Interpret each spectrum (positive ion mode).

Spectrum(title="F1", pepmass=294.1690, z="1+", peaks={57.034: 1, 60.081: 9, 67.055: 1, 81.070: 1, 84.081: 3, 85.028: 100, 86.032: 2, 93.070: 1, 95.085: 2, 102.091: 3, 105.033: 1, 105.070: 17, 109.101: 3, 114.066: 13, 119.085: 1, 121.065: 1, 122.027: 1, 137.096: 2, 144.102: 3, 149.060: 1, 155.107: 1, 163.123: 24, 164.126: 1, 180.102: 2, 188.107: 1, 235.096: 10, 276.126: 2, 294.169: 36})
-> Composition C16H24NO4+; not identified further. Confidence 1.00. Retention 2.8 min.
Assigned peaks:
  294.169 = precursor
  235.096 = C13H15O4+ loss of C3H9N
  105.070 = C8H9+
  85.028 = C4H5O2+
  60.081 = C3H10N+

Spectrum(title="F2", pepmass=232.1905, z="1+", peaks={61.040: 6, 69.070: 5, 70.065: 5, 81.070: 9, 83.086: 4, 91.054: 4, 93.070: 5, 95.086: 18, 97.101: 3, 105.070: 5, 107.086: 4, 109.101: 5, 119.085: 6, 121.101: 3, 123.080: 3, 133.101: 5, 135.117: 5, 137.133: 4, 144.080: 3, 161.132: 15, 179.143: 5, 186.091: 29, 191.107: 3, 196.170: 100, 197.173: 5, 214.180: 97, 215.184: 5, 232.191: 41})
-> Composition C12H26NO3+; not identified further. Confidence 0.99. Retention 2.8 min.
Assigned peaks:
  232.191 = precursor
  214.180 = C12H24NO2+ loss of H2O
  196.170 = C12H22NO+ loss of 2 H2O
  179.143 = C12H19O+ loss of 2 H2O + NH3
  161.132 = C12H17+ loss of H9NO3
  135.117 = C10H15+ loss of C2H11NO3
  133.101 = C10H13+ loss of C2H13NO3
  119.085 = C9H11+
  109.101 = C8H13+
  105.070 = C8H9+
  95.086 = C7H11+
  93.070 = C7H9+
  91.054 = C7H7+
  81.070 = C6H9+
  70.065 = C4H8N+
  69.070 = C5H9+

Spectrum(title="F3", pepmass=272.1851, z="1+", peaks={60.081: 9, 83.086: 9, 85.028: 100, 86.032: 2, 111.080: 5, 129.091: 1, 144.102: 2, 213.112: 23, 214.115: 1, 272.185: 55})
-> Level 3: CAR 7:1 | C14H25NO4 | [M+H]+. Retention 2.7 min.
Assigned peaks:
  272.185 = precursor
  213.112 = C11H17O4+ loss of C3H9N
  111.080 = C7H11O+
  85.028 = C4H5O2+
  83.086 = C6H11+
  60.081 = C3H10N+

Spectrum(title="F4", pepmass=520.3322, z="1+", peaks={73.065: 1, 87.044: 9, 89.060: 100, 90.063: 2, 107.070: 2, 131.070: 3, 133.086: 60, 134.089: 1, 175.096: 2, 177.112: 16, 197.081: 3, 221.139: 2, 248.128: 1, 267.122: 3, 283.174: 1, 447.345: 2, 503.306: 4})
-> undecaethylene glycol, C22H46O12, [M+NH4]+, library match (level 2). SMILES OCCOCCOCCOCCOCCOCCOCCOCCOCCOCCOCCO. Retention 2.9 min.
Assigned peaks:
  503.306 = C22H47O12+ loss of NH3
  221.139 = C10H21O5+ (*CCOCCOCCOCCOCCO)
  177.112 = C8H17O4+ (*CCOCCOCCOCCO)
  175.096 = C8H15O4+
  133.086 = C6H13O3+ (*CCOCCOCCO)
  131.070 = C6H11O3+
  89.060 = C4H9O2+ (*CCOCCO)
  87.044 = C4H7O2+
  73.065 = C4H9O+

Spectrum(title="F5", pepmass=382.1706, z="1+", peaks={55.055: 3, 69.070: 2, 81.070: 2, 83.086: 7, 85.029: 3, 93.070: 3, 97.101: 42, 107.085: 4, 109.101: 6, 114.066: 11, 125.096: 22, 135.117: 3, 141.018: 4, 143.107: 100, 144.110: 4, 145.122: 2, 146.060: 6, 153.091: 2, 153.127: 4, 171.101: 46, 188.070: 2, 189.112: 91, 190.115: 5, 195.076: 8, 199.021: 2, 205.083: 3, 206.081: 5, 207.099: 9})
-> Ion C15H28NO10+, likely [M+NH4]+ of C15H24O10; structure open. Confidence 0.97. Retention 2.7 min.
Assigned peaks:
  206.081 = C11H12NO3+
  189.112 = C9H17O4+
  171.101 = C9H15O3+
  143.107 = C8H15O2+
  125.096 = C8H13O+
  109.101 = C8H13+
  97.101 = C7H13+
  83.086 = C6H11+

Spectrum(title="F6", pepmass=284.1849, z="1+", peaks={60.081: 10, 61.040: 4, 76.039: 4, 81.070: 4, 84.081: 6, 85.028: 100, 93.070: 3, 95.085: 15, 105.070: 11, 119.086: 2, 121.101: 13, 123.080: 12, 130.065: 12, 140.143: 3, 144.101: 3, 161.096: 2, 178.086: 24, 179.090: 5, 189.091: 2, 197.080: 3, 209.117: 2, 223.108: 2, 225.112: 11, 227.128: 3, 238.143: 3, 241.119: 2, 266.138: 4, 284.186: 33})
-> Level 3: CAR 8:2 | C15H25NO4 | [M+H]+. The chain is known only by its carbons and double bonds. Retention 2.8 min.
Assigned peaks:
  284.186 = precursor
  225.112 = C12H17O4+ loss of C3H9N
  130.065 = C9H8N+
  123.080 = C8H11O+
  121.101 = C9H13+
  105.070 = C8H9+
  95.085 = C7H11+
  85.028 = C4H5O2+
  84.081 = C5H10N+
  81.070 = C6H9+
  76.039 = C2H6NO2+
  60.081 = C3H10N+

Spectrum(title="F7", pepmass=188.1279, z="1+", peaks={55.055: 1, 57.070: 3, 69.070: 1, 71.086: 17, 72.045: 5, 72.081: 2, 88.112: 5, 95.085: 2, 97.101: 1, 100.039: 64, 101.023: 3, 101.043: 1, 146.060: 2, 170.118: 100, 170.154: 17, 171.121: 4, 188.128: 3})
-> Ion C9H18NO3+, likely [M+H]+ of C9H17NO3; structure open. Confidence 0.97. Retention 2.6 min.
Chance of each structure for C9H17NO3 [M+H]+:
  4-oxo-4-(pentylamino)butanoic acid, CCCCCNC(=O)CCC(=O)O, p=41%
  other, p=59%
Assigned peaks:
  188.128 = precursor
  170.118 = C9H16NO2+ loss of H2O
  100.039 = C4H6NO2+ loss of C5H12O
  88.112 = C5H14N+
  72.045 = C3H6NO+
  71.086 = C5H11+

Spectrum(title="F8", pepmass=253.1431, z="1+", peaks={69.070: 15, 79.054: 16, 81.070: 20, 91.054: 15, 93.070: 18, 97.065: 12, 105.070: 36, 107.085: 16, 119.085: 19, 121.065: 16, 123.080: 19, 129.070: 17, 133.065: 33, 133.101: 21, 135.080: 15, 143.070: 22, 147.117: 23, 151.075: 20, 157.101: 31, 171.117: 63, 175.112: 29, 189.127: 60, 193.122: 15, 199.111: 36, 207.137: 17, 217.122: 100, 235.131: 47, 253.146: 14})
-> Composition C14H21O4+; not identified further. Confidence 1.00. Retention 2.9 min.
Assigned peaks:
  217.122 = C14H17O2+ loss of 2 H2O
  207.137 = C13H19O2+ loss of CH2O2
  199.111 = C14H15O+ loss of 3 H2O
  193.122 = C12H17O2+ loss of C2H4O2
  189.127 = C13H17O+ loss of CH2O2 + H2O
  175.112 = C12H15O+ loss of C2H6O3
  171.117 = C13H15+ loss of CH6O4
  157.101 = C12H13+ loss of C2H8O4
  151.075 = C9H11O2+
  147.117 = C11H15+
  143.070 = C7H11O3+
  135.080 = C9H11O+
  133.101 = C10H13+
  133.065 = C9H9O+
  129.070 = C10H9+
  123.080 = C8H11O+
  121.065 = C8H9O+
  119.085 = C9H11+
  107.085 = C8H11+
  105.070 = C8H9+
  97.065 = C6H9O+
  93.070 = C7H9+
  91.054 = C7H7+
  81.070 = C6H9+
  79.054 = C6H7+
  69.070 = C5H9+

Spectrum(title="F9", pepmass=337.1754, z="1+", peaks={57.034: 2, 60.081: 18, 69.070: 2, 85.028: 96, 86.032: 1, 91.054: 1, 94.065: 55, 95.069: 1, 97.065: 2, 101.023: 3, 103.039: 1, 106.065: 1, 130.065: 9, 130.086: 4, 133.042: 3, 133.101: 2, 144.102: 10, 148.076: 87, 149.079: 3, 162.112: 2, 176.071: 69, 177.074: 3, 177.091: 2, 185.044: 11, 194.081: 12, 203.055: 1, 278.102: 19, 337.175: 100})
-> Ion C17H25N2O5+, likely [M+H]+ of C17H24N2O5; structure open. Confidence 0.90. Retention 2.6 min.
Chance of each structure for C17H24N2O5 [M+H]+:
  C[N+](C)(C)CC(CC(=O)[O-])OC(=O)CCC(=O)Nc1ccccc1 (in silico), p=22%
  other, p=78%
Assigned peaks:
  337.175 = precursor
  278.102 = C14H16NO5+ loss of C3H9N
  194.081 = C10H12NO3+
  185.044 = C8H9O5+
  176.071 = C10H10NO2+
  148.076 = C9H10NO+
  144.102 = C7H14NO2+
  130.065 = C9H8N+
  94.065 = C6H8N+
  85.028 = C4H5O2+
  60.081 = C3H10N+

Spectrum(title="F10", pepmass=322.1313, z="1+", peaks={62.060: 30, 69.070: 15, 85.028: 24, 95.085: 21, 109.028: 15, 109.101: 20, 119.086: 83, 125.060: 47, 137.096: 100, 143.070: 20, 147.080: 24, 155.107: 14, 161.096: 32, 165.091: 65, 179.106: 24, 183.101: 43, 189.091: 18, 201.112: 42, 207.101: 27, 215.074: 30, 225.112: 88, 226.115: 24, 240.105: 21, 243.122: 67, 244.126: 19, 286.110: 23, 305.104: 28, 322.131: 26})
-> Ion C13H24NO6S+, likely [M+H]+ of C13H23NO6S; structure open. Confidence 0.98. Retention 2.6 min.
Chance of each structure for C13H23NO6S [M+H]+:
  NC(CSC(CCCCCCC(=O)O)CC(=O)O)C(=O)O (in silico), p=11%
  other, p=89%
Assigned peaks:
  322.131 = precursor
  305.104 = C13H21O6S+ loss of NH3
  286.110 = C13H20NO4S+ loss of 2 H2O
  243.122 = C12H19O5+ loss of CH5NOS
  240.105 = C12H18NO2S+ loss of CH6O4
  225.112 = C12H17O4+ loss of CH7NO2S
  215.074 = C10H15O3S+
  207.101 = C12H15O3+
  201.112 = C10H17O4+
  189.091 = C12H13O2+
  183.101 = C10H15O3+
  179.106 = C11H15O2+
  165.091 = C10H13O2+
  161.096 = C11H13O+
  155.107 = C9H15O2+
  147.080 = C10H11O+
  143.070 = C7H11O3+
  137.096 = C9H13O+
  125.060 = C7H9O2+
  119.086 = C9H11+
  109.101 = C8H13+
  109.028 = C6H5O2+
  95.085 = C7H11+
  85.028 = C4H5O2+
  69.070 = C5H9+
  62.060 = C2H8NO+

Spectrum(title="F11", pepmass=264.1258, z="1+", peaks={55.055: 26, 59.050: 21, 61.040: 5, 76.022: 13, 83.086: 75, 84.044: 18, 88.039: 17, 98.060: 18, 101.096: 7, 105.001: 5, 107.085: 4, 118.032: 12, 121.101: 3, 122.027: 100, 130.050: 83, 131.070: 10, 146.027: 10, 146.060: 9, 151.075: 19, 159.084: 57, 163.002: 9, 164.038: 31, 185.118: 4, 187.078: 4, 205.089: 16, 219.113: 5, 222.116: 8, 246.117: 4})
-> Ion C11H22NO4S+, likely [M+H]+ of C11H21NO4S; structure open. Confidence 0.99. Retention 2.9 min.
Assigned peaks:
  246.117 = C11H20NO3S+ loss of H2O
  222.116 = C9H20NO3S+ loss of C2H2O
  205.089 = C9H17O3S+ loss of C2H5NO
  164.038 = C5H10NO3S+
  159.084 = C8H15OS+
  151.075 = C9H11O2+
  146.060 = C9H8NO+
  146.027 = C5H8NO2S+
  131.070 = C6H11O3+
  130.050 = C5H8NO3+
  122.027 = C3H8NO2S+
  118.032 = C4H8NOS+
  105.001 = C3H5O2S+
  101.096 = C6H13O+
  98.060 = C5H8NO+
  88.039 = C3H6NO2+
  84.044 = C4H6NO+
  83.086 = C6H11+
  76.022 = C2H6NS+
  59.050 = C3H7O+
  55.055 = C4H7+

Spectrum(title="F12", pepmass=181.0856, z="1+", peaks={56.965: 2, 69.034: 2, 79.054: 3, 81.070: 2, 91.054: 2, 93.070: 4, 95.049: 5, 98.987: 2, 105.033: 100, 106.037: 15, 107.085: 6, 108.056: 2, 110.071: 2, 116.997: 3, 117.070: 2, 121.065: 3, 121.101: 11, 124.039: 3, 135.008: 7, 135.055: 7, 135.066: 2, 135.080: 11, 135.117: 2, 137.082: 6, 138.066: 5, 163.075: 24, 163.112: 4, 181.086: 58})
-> Ion C10H13O3+, likely [M+H]+ of C10H12O3; structure open. Confidence 0.93. Retention 2.9 min.
Assigned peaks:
  181.086 = precursor
  163.075 = C10H11O2+ loss of H2O
  135.080 = C9H11O+ loss of CH2O2
  107.085 = C8H11+ loss of C2H2O3
  105.033 = C7H5O+ loss of C3H8O2
  95.049 = C6H7O+ loss of C4H6O2
  93.070 = C7H9+ loss of C3H4O3

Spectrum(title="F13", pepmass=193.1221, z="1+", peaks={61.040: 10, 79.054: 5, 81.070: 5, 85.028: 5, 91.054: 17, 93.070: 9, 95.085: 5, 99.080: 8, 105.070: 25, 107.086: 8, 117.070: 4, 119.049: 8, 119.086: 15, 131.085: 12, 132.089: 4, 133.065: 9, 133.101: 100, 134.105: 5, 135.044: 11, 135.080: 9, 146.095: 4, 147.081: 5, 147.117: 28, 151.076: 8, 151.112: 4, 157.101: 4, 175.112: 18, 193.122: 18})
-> Composition C12H17O2+; not identified further. Confidence 1.00. Retention 2.7 min.
Assigned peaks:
  193.122 = precursor
  175.112 = C12H15O+ loss of H2O
  157.101 = C12H13+ loss of 2 H2O
  151.076 = C9H11O2+ loss of C3H6
  147.117 = C11H15+ loss of CH2O2
  147.081 = C10H11O+ loss of C2H6O
  135.080 = C9H11O+ loss of C3H6O
  135.044 = C8H7O2+ loss of C4H10
  133.101 = C10H13+ loss of C2H4O2
  133.065 = C9H9O+ loss of C3H8O
  131.085 = C10H11+ loss of C2H6O2
  119.086 = C9H11+ loss of C3H6O2
  119.049 = C8H7O+ loss of C4H10O
  117.070 = C9H9+ loss of C3H8O2
  107.086 = C8H11+ loss of C4H6O2
  105.070 = C8H9+ loss of C4H8O2
  99.080 = C6H11O+ loss of C6H6O
  95.085 = C7H11+ loss of C5H6O2
  93.070 = C7H9+
  91.054 = C7H7+
  85.028 = C4H5O2+
  81.070 = C6H9+
  79.054 = C6H7+

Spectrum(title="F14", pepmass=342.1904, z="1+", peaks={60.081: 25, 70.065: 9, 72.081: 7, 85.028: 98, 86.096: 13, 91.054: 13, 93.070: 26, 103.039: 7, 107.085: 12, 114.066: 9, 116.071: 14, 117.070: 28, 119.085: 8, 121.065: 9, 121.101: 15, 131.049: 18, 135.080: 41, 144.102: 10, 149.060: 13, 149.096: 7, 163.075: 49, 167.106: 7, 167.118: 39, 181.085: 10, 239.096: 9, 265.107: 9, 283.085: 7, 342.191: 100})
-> acylcarnitine; CAR 10:3;O2; C17H27NO6; [M+H]+. Retention 2.8 min.
Assigned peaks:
  342.191 = precursor
  265.107 = C14H17O5+ loss of C3H11NO
  167.106 = C10H15O2+
  163.075 = C10H11O2+
  149.096 = C10H13O+
  149.060 = C9H9O2+
  144.102 = C7H14NO2+
  135.080 = C9H11O+
  131.049 = C9H7O+
  121.101 = C9H13+
  121.065 = C8H9O+
  119.085 = C9H11+
  117.070 = C9H9+
  116.071 = C5H10NO2+
  107.085 = C8H11+
  103.039 = C4H7O3+
  93.070 = C7H9+
  91.054 = C7H7+
  86.096 = C5H12N+
  85.028 = C4H5O2+
  72.081 = C4H10N+
  70.065 = C4H8N+
  60.081 = C3H10N+

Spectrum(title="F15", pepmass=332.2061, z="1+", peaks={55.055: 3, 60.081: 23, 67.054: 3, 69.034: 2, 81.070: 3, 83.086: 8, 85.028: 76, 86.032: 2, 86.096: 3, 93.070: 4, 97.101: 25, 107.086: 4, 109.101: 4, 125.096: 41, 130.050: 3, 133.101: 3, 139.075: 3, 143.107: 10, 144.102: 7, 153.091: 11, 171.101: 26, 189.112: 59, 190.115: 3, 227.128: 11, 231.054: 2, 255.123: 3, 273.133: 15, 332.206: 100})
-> CAR 9:1;O2, C16H29NO6, [M+H]+; acylcarnitine by its class-specific fragments. Retention 2.7 min.
Assigned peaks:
  332.206 = precursor
  273.133 = C13H21O6+ loss of C3H9N
  227.128 = C12H19O4+
  189.112 = C9H17O4+
  171.101 = C9H15O3+
  153.091 = C9H13O2+
  144.102 = C7H14NO2+
  143.107 = C8H15O2+
  139.075 = C8H11O2+
  133.101 = C10H13+
  125.096 = C8H13O+
  109.101 = C8H13+
  107.086 = C8H11+
  97.101 = C7H13+
  93.070 = C7H9+
  85.028 = C4H5O2+
  83.086 = C6H11+
  60.081 = C3H10N+

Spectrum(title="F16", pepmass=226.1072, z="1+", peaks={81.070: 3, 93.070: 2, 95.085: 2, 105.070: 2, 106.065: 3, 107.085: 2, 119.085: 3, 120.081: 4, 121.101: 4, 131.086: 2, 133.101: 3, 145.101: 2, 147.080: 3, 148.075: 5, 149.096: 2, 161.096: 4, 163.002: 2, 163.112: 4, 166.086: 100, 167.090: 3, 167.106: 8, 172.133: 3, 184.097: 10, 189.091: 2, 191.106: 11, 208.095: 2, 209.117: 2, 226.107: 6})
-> Composition C11H16NO4+; not identified further. Confidence 0.99. Retention 2.8 min.
Assigned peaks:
  226.107 = precursor
  184.097 = C9H14NO3+ loss of C2H2O
  167.106 = C10H15O2+ loss of CHNO2
  166.086 = C9H12NO2+ loss of C2H4O2
  148.075 = C9H10NO+ loss of C2H6O3

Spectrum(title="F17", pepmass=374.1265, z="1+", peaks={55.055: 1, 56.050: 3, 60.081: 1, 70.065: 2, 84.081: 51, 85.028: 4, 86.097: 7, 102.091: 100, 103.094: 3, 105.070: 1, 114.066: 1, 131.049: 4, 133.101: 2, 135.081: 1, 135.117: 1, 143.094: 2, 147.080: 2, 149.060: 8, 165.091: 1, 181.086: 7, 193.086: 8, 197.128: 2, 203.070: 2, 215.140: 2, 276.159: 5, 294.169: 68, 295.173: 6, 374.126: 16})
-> Ion C16H24NO7S+, likely [M+H]+ of C16H23NO7S; structure open. Confidence 0.94. Retention 2.8 min.
Chance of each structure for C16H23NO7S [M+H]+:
  O=C(CCCCc1ccc(O)c(OS(=O)(=O)O)c1)N1CCC(O)CC1, p=46%
  O=C(CCCCc1ccc(O)c(OS(=O)(=O)O)c1)N1CCCC(O)C1 (in silico), p=3%
  other, p=51%
Assigned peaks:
  374.126 = precursor
  294.169 = C16H24NO4+ loss of SO3
  276.159 = C16H22NO3+ loss of H2O4S
  193.086 = C11H13O3+
  181.086 = C10H13O3+
  149.060 = C9H9O2+
  131.049 = C9H7O+
  102.091 = C5H12NO+
  86.097 = C5H12N+
  85.028 = C4H5O2+
  84.081 = C5H10N+

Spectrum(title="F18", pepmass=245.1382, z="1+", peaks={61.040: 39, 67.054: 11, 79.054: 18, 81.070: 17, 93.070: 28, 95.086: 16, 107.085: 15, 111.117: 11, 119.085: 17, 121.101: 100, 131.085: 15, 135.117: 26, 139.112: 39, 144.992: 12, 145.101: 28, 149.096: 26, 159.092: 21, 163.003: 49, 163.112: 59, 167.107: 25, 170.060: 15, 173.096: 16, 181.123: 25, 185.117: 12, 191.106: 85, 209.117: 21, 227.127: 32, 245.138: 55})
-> Composition C12H21O5+; not identified further. Confidence 0.98. Retention 2.8 min.
Assigned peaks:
  245.138 = precursor
  227.127 = C12H19O4+ loss of H2O
  209.117 = C12H17O3+ loss of 2 H2O
  191.106 = C12H15O2+ loss of 3 H2O
  185.117 = C10H17O3+ loss of C2H4O2
  181.123 = C11H17O2+ loss of CH2O2 + H2O
  173.096 = C12H13O+ loss of H8O4
  167.107 = C10H15O2+ loss of C2H6O3
  163.112 = C11H15O+ loss of CH6O4
  149.096 = C10H13O+ loss of C2H8O4
  145.101 = C11H13+
  139.112 = C9H15O+
  135.117 = C10H15+
  131.085 = C10H11+
  121.101 = C9H13+
  119.085 = C9H11+
  111.117 = C8H15+
  107.085 = C8H11+
  95.086 = C7H11+
  93.070 = C7H9+
  81.070 = C6H9+
  79.054 = C6H7+
  67.054 = C5H7+

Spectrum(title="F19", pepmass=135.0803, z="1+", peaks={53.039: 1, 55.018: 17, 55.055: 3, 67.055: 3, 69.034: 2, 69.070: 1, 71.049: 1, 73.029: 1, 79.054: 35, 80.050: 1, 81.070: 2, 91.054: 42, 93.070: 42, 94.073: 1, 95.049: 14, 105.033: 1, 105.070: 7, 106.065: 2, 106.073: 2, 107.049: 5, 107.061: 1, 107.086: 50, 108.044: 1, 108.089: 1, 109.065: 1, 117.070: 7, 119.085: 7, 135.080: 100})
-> Composition C9H11O+; not identified further. Confidence 1.00. Retention 2.7 min.
Assigned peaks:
  135.080 = precursor
  117.070 = C9H9+ loss of H2O
  107.086 = C8H11+ loss of CO
  107.049 = C7H7O+ loss of C2H4
  105.070 = C8H9+ loss of CH2O
  95.049 = C6H7O+ loss of C3H4
  93.070 = C7H9+ loss of C2H2O
  91.054 = C7H7+ loss of C2H4O
  79.054 = C6H7+ loss of C3H4O
  67.055 = C5H7+ loss of C4H4O
  55.055 = C4H7+ loss of C5H4O
  55.018 = C3H3O+ loss of C6H8

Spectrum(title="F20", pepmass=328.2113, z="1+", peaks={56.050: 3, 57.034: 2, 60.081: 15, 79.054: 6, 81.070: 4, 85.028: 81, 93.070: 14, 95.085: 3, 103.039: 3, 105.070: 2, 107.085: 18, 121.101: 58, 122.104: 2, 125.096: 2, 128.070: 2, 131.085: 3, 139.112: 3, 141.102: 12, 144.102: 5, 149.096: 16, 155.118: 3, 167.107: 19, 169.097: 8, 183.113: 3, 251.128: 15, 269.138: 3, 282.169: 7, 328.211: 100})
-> CAR 10:2;O, C17H29NO5, [M+H]+; acylcarnitine by its class-specific fragments. The places of the oxygens and of any double bond are not determined. Retention 2.8 min.
Assigned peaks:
  328.211 = precursor
  282.169 = C15H24NO4+ loss of C2H6O
  251.128 = C14H19O4+ loss of C3H11NO
  167.107 = C10H15O2+
  149.096 = C10H13O+
  144.102 = C7H14NO2+
  121.101 = C9H13+
  107.085 = C8H11+
  93.070 = C7H9+
  85.028 = C4H5O2+
  81.070 = C6H9+
  79.054 = C6H7+
  60.081 = C3H10N+

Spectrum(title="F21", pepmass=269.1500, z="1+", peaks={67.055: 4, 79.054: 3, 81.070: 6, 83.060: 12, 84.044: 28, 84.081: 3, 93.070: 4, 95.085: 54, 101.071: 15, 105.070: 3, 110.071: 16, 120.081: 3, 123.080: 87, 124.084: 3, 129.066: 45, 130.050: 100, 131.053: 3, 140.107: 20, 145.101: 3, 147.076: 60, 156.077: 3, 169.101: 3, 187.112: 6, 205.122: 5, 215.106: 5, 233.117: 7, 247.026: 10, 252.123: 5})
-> Ion C13H21N2O4+, likely [M+H]+ of C13H20N2O4; structure open. Class: Carboxylic acids and derivatives. Confidence 0.74. Retention 2.6 min.
Assigned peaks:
  252.123 = C13H18NO4+ loss of NH3
  147.076 = C5H11N2O3+
  140.107 = C8H14NO+
  130.050 = C5H8NO3+
  129.066 = C5H9N2O2+
  123.080 = C8H11O+
  101.071 = C4H9N2O+
  95.085 = C7H11+
  93.070 = C7H9+
  84.044 = C4H6NO+
  83.060 = C4H7N2+
  81.070 = C6H9+
  67.055 = C5H7+

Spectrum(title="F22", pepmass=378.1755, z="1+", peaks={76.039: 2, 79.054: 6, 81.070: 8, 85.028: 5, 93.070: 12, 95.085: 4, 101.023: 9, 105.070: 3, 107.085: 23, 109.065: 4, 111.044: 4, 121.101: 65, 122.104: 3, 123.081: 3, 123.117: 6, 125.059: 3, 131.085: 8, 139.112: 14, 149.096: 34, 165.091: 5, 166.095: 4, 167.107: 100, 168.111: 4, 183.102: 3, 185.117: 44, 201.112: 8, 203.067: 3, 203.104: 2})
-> Ion C16H28NO9+, likely [M+NH4]+ of C16H24O9; structure open. Confidence 0.99. Retention 2.8 min.
Assigned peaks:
  201.112 = C10H17O4+
  185.117 = C10H17O3+
  167.107 = C10H15O2+
  165.091 = C10H13O2+
  149.096 = C10H13O+
  139.112 = C9H15O+
  131.085 = C10H11+
  123.117 = C9H15+
  121.101 = C9H13+
  107.085 = C8H11+
  101.023 = C4H5O3+
  95.085 = C7H11+
  93.070 = C7H9+
  85.028 = C4H5O2+
  81.070 = C6H9+
  79.054 = C6H7+

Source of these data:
Source: Homo sapiens
MS platform: Q Exactive
Preparation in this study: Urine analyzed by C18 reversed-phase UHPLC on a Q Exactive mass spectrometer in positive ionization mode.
This injection: method: C18 RP-UHPLC positive mode, Q Exactive; clinical group: healthy; material: urine
Data set: SEED Grants - - Urine
Repository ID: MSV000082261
